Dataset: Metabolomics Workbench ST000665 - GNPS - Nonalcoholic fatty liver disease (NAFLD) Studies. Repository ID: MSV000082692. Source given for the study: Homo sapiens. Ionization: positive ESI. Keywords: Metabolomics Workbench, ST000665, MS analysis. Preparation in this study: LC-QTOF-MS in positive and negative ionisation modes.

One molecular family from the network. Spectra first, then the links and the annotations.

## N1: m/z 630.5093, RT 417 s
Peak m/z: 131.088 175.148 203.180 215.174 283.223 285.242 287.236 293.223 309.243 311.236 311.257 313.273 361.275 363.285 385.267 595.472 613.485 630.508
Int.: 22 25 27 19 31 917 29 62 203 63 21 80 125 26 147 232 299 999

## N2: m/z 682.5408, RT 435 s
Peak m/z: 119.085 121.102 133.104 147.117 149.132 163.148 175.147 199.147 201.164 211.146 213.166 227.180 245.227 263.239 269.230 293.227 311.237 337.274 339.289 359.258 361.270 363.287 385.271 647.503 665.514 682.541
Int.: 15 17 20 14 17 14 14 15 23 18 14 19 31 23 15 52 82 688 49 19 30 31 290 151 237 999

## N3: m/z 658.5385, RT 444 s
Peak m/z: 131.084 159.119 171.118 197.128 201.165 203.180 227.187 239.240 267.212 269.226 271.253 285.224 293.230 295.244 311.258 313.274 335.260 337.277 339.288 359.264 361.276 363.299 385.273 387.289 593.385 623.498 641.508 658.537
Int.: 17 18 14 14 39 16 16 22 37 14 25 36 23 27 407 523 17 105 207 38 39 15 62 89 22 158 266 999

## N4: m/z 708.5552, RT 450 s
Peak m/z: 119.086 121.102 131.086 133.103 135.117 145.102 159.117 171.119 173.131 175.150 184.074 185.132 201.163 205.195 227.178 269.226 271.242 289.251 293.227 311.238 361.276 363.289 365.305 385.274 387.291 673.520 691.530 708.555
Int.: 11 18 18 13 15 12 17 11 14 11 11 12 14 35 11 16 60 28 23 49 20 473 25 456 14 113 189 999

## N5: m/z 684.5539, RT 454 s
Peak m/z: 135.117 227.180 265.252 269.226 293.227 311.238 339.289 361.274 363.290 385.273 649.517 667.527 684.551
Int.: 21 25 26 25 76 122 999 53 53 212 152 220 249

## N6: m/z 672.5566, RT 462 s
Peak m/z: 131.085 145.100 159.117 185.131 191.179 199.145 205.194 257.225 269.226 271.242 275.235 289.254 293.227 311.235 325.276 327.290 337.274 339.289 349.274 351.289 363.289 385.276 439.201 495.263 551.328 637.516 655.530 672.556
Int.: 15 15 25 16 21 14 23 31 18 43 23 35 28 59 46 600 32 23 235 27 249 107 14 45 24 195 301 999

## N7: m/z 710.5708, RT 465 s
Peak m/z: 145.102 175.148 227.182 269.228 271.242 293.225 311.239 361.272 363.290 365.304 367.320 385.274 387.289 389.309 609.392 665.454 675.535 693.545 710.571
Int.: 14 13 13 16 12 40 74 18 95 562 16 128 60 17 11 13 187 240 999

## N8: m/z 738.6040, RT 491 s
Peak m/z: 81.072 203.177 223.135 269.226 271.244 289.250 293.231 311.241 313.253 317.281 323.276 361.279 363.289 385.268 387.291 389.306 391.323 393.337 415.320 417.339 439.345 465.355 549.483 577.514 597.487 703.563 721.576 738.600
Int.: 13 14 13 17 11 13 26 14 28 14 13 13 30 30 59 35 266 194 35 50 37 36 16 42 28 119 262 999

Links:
N7 - N2: 28.030 (+C2H4)
N7 - N6: 38.014 (+C3H2)
N7 - N4: 2.016 (+H2)
N7 - N1: 80.061 (+C6H8)
N7 - N3: 52.032 (+C4H4)
N8 - N7: 28.033 (+C2H4)
N5 - N2: 2.013 (+H2)

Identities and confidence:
N7: Level 3: DG 42:8 | C45H72O5 | [M+NH4]+. Only the total of carbons and double bonds is known.
N2: Ion formula probably C43H72NO5+.
N6: Level 3: DG 39:6 | C42H70O5 | [M+NH4]+. Only the total of carbons and double bonds is known.
N4: Lipid: DG 20:3_22:6 (C45H70O5, [M+NH4]+). Double-bond positions are not determined.
N1: Fragments are those of a diacylglycerol. Mass fits DG 36:6, C39H64O5, as [M+NH4]+.
N3: The ion is C41H72NO5+.
N8: Fragments are those of a diacylglycerol. Mass fits DG 44:8, C47H76O5, as [M+NH4]+. Sum composition; the individual chains are not resolved.
N5: Main product ions: 667.527 C43H71O5+, 649.517 C43H69O4+, 385.273 C25H37O3+, 339.289 C21H39O3+. [M+NH4]+ of DG 18:1_22:6, C43H70O5 (rule-based lipid annotation). Double-bond positions are not determined.
